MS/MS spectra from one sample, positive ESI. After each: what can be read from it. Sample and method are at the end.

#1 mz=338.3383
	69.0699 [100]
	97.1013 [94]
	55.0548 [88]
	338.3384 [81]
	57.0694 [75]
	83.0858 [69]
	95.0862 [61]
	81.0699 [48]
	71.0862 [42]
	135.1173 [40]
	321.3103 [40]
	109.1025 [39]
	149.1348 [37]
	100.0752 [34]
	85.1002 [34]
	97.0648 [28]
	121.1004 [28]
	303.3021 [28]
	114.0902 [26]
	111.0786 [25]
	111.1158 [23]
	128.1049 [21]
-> Lipid FA 22:1 amide (C22H43NO, [M+H]+); chains and positions are not fixed. (p = 0.92). Elutes at 1411 s.
Peak assignments: 55.0548 C4H7+; 57.0694 C4H9+; 69.0699 C5H9+; 71.0862 C5H11+; 81.0699 C6H9+; 83.0858 C6H11+; 85.1002 C6H13+; 95.0862 C7H11+; 97.0648 C6H9O+; 97.1013 C7H13+; 100.0752 C5H10NO+; 111.1158 C8H15+; 114.0902 C6H12NO+; 121.1004 C9H13+; 135.1173 C10H15+; 303.3021 C22H39+ (H2O + NH3 lost); 338.3384 C22H44NO+ precursor

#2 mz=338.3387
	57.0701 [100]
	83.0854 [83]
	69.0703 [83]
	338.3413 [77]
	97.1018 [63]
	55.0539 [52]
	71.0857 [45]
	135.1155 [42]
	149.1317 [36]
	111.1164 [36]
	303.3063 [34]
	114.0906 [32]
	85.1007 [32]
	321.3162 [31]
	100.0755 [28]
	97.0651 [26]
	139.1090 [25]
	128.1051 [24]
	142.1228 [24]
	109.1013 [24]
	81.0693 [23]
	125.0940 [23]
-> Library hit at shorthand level: FA 22:1 amide | C22H43NO | [M+H]+. Belongs to fatty acid amide. Elutes at 1412 s.
Peak assignments: 55.0539 C4H7+; 57.0701 C4H9+; 69.0703 C5H9+; 71.0857 C5H11+; 81.0693 C6H9+; 83.0854 C6H11+; 85.1007 C6H13+; 97.0651 C6H9O+; 97.1018 C7H13+; 100.0755 C5H10NO+; 109.1013 C8H13+; 111.1164 C8H15+; 114.0906 C6H12NO+; 135.1155 C10H15+; 142.1228 C8H16NO+; 149.1317 C11H17+; 303.3063 C22H39+ (H2O + NH3 lost); 321.3162 C22H41O+ (NH3 lost); 338.3413 C22H44NO+ precursor

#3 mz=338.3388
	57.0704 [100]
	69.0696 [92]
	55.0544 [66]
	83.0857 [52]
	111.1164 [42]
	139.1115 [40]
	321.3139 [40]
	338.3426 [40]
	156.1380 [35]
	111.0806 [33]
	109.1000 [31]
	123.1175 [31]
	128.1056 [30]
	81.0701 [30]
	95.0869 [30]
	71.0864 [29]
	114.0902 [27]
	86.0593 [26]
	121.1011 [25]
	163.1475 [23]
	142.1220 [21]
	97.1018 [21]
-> Tentative: FA 22:1 amide (C22H43NO, [M+H]+). The chain is known only by its carbons and double bonds. Class: fatty acid amide. Elutes at 1424 s.
Peak assignments: 55.0544 C4H7+; 57.0704 C4H9+; 69.0696 C5H9+; 71.0864 C5H11+; 81.0701 C6H9+; 83.0857 C6H11+; 86.0593 C4H8NO+; 97.1018 C7H13+; 109.1000 C8H13+; 111.0806 C7H11O+; 111.1164 C8H15+; 114.0902 C6H12NO+; 121.1011 C9H13+; 123.1175 C9H15+; 128.1056 C7H14NO+; 139.1115 C9H15O+; 142.1220 C8H16NO+; 156.1380 C9H18NO+; 163.1475 C12H19+; 321.3139 C22H41O+ (NH3 lost); 338.3426 C22H44NO+ precursor

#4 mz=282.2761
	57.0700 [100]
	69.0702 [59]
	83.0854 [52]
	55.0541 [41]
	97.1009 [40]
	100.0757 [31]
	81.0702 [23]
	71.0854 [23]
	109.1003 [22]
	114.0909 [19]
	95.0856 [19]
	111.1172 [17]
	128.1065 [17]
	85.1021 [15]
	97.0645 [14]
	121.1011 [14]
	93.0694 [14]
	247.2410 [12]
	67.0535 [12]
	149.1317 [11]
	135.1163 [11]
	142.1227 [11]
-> Composition C18H36NO+; not identified further. (p = 1.00). Elutes at 1436 s.
Peak assignments: 55.0541 C4H7+; 57.0700 C4H9+; 67.0535 C5H7+; 69.0702 C5H9+; 71.0854 C5H11+; 81.0702 C6H9+; 83.0854 C6H11+; 85.1021 C6H13+; 93.0694 C7H9+; 95.0856 C7H11+; 97.0645 C6H9O+; 97.1009 C7H13+; 100.0757 C5H10NO+; 109.1003 C8H13+; 111.1172 C8H15+; 114.0909 C6H12NO+; 121.1011 C9H13+; 128.1065 C7H14NO+; 135.1163 C10H15+; 142.1227 C8H16NO+; 149.1317 C11H17+; 247.2410 C18H31+ (H2O + NH3 lost)

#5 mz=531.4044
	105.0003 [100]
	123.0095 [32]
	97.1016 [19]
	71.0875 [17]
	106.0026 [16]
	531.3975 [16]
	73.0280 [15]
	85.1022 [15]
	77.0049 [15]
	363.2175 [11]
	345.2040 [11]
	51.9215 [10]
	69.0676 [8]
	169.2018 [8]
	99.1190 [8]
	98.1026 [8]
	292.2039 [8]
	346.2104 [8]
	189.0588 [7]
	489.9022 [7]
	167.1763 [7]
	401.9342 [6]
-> C30H59O5S+; most likely C30H58O5S as [M+H]+. No structure assigned. Class: Carboxylic acids and derivatives. (p = 0.92). Elutes at 1467 s.
Ranked candidates for C30H58O5S [M+H]+: Didodecyl 3,3'-sulphinylbispropionate, CCCCCCCCCCCCOC(=O)CC[S+]([O-])CCC(=O)OCCCCCCCCCCCC, p=30%; CCCCCCCCCCCCOC(=O)CCSCCC(=O)OCCCCCCC(O)CCCCC, p=4%; CCCCCCCCCCCCOC(=O)CCSCC(O)C(=O)OCCCCCCCCCCCC, p=3%; CCCCCCCCCCCCOC(=O)CCSCCC(=O)OCCCCCCCCCCCCO (in silico), p=3%; none of these, p=60%
Peak assignments: 73.0280 C3H5O2+; 77.0049 C2H5OS+; 85.1022 C6H13+; 97.1016 C7H13+; 105.0003 C3H5O2S+; 123.0095 C3H7O3S+; 189.0588 C8H13O3S+; 363.2175 C18H35O5S+

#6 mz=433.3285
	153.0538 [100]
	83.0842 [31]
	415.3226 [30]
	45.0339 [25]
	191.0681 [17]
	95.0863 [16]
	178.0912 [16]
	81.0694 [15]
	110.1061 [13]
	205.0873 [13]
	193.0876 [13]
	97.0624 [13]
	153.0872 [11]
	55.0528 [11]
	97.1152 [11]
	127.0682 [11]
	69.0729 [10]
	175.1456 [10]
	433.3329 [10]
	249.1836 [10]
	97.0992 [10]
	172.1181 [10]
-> Composition C27H45O4+; not identified further. (p = 0.93). Elutes at 1471 s.
Peak assignments: 45.0339 C2H5O+; 81.0694 C6H9+; 83.0842 C6H11+; 95.0863 C7H11+; 153.0538 C8H9O3+; 249.1836 C16H25O2+; 415.3226 C27H43O3+ (H2O lost); 433.3329 C27H45O4+ precursor

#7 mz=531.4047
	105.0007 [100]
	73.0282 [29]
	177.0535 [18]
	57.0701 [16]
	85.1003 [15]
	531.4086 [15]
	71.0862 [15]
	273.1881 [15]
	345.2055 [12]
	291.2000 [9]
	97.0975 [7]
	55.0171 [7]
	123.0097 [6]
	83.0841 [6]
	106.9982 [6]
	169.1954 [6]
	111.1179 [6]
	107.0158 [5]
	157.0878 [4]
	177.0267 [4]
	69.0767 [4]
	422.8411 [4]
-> C30H58O5S, [M+H]+: CCCCCCCCCCCCOC(=O)CCSCCC(=O)OCCCCCCC(O)CCCCC or an isomer (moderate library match). Branching and double-bond position are not determined by this spectrum. Class: Carboxylic acids and derivatives. Elutes at 1478 s.
Peak assignments: 71.0862 C5H11+; 73.0282 C3H5O2+; 83.0841 C6H11+; 85.1003 C6H13+; 105.0007 C3H5O2S+; 111.1179 C8H15+; 123.0097 C3H7O3S+; 169.1954 C12H25+; 273.1881 C15H29O2S+; 291.2000 C15H31O3S+; 531.4086 C30H59O5S+ precursor

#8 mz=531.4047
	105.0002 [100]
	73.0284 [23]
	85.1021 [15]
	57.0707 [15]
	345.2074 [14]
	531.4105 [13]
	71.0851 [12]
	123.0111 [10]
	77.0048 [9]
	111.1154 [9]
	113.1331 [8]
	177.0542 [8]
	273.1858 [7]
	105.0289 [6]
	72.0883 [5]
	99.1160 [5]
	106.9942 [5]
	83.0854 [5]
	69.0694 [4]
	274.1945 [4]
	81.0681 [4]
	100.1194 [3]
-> C30H58O5S, [M+H]+: CCCCCCCCCCCCOC(=O)CCSCCC(=O)OCCCCCCC(O)CCCCC or an isomer (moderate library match). The spectrum does not place double bonds or branches. Belongs to Carboxylic acids and derivatives. Elutes at 1478 s.
Peak assignments: 71.0851 C5H11+; 73.0284 C3H5O2+; 77.0048 C2H5OS+; 83.0854 C6H11+; 85.1021 C6H13+; 99.1160 C7H15+; 105.0002 C3H5O2S+; 111.1154 C8H15+; 113.1331 C8H17+; 123.0111 C3H7O3S+; 345.2074 C18H33O4S+; 531.4105 C30H59O5S+ precursor

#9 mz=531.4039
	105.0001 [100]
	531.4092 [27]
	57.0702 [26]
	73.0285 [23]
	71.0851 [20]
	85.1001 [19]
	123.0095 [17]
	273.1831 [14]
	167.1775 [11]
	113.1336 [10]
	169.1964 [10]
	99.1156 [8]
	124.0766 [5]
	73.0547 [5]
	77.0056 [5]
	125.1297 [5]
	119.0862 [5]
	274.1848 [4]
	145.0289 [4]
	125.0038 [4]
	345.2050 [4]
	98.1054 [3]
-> C30H58O5S, [M+H]+: CCCCCCCCCCCCOC(=O)CCSCCC(=O)OCCCCCCC(O)CCCCC or an isomer (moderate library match). Chain, branch and double-bond positions are not determined. Class: Carboxylic acids and derivatives. Elutes at 1480 s.
Peak assignments: 71.0851 C5H11+; 73.0285 C3H5O2+; 77.0056 C2H5OS+; 85.1001 C6H13+; 99.1156 C7H15+; 105.0001 C3H5O2S+; 119.0862 C9H11+; 273.1831 C18H25O2+; 531.4092 C30H59O5S+ precursor

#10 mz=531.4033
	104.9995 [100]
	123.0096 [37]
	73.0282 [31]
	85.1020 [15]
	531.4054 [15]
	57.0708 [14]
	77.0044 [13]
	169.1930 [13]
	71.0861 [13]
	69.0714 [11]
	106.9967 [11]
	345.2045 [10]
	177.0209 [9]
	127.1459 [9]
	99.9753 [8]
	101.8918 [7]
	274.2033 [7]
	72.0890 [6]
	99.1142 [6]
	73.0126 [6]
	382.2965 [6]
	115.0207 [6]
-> C30H59O5S+; most likely C30H58O5S as [M+H]+. No structure assigned. Class: Carboxylic acids and derivatives. (p = 0.92). Elutes at 1493 s.
Ranked candidates for C30H58O5S [M+H]+: Didodecyl 3,3'-sulphinylbispropionate, CCCCCCCCCCCCOC(=O)CC[S+]([O-])CCC(=O)OCCCCCCCCCCCC, p=30%; CCCCCCCCCCCCOC(=O)CCSCCC(=O)OCCCCCCC(O)CCCCC, p=4%; CCCCCCCCCCCCOC(=O)CCSCC(O)C(=O)OCCCCCCCCCCCC, p=3%; CCCCCCCCCCCCOC(=O)CCSCCC(=O)OCCCCCCCCCCCCO (in silico), p=3%; none of these, p=60%
Peak assignments: 57.0708 C4H9+; 71.0861 C5H11+; 73.0282 C3H5O2+; 77.0044 C2H5OS+; 85.1020 C6H13+; 104.9995 C3H5O2S+; 106.9967 C2H3O5+; 115.0207 C5H7OS+; 123.0096 C3H7O3S+; 177.0209 C6H9O4S+; 531.4054 C30H59O5S+ precursor

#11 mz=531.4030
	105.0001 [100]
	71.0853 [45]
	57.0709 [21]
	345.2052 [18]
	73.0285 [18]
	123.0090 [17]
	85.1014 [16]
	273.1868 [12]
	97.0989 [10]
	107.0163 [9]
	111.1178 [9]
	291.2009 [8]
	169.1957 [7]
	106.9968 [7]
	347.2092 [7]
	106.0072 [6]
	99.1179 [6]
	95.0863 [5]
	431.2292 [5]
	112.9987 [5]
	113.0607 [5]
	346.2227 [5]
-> C30H58O5S, [M+H]+: C(CCCCCCCCCC)COC(=O)CCSCCC(=O)OCCCCCCC(O)CCCCC or an isomer (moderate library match). Chain isomers are possible. Compound class: Carboxylic acids and derivatives. Elutes at 1494 s.
Peak assignments: 71.0853 C5H11+; 73.0285 C3H5O2+; 85.1014 C6H13+; 105.0001 C3H5O2S+; 111.1178 C8H15+; 169.1957 C12H25+; 273.1868 C15H29O2S+

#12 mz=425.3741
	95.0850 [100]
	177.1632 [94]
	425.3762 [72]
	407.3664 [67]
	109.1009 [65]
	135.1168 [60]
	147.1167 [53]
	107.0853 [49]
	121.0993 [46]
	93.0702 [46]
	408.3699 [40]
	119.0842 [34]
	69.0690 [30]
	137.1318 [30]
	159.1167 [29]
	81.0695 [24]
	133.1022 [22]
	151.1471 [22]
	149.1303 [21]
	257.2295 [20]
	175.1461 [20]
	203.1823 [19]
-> Composition C30H49O+; not identified further. (p = 0.99). Elutes at 1495 s.
Peak assignments: 69.0690 C5H9+; 81.0695 C6H9+; 93.0702 C7H9+; 95.0850 C7H11+; 107.0853 C8H11+; 109.1009 C8H13+; 119.0842 C9H11+; 133.1022 C10H13+; 135.1168 C10H15+; 137.1318 C10H17+; 147.1167 C11H15+; 151.1471 C11H19+; 159.1167 C12H15+; 177.1632 C13H21+; 407.3664 C30H47+ (H2O lost); 425.3762 C30H49O+ precursor

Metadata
Source: Nepenthes x ventrata
Mass spectrometer: Bruker Daltonics maXis series
This injection: treatment: fed Drosophila melanogaster; method: diluted 1:10 injection, positive mode; material: leaf blade; time: 72 h; extract: polar (methanol buffer)
Title: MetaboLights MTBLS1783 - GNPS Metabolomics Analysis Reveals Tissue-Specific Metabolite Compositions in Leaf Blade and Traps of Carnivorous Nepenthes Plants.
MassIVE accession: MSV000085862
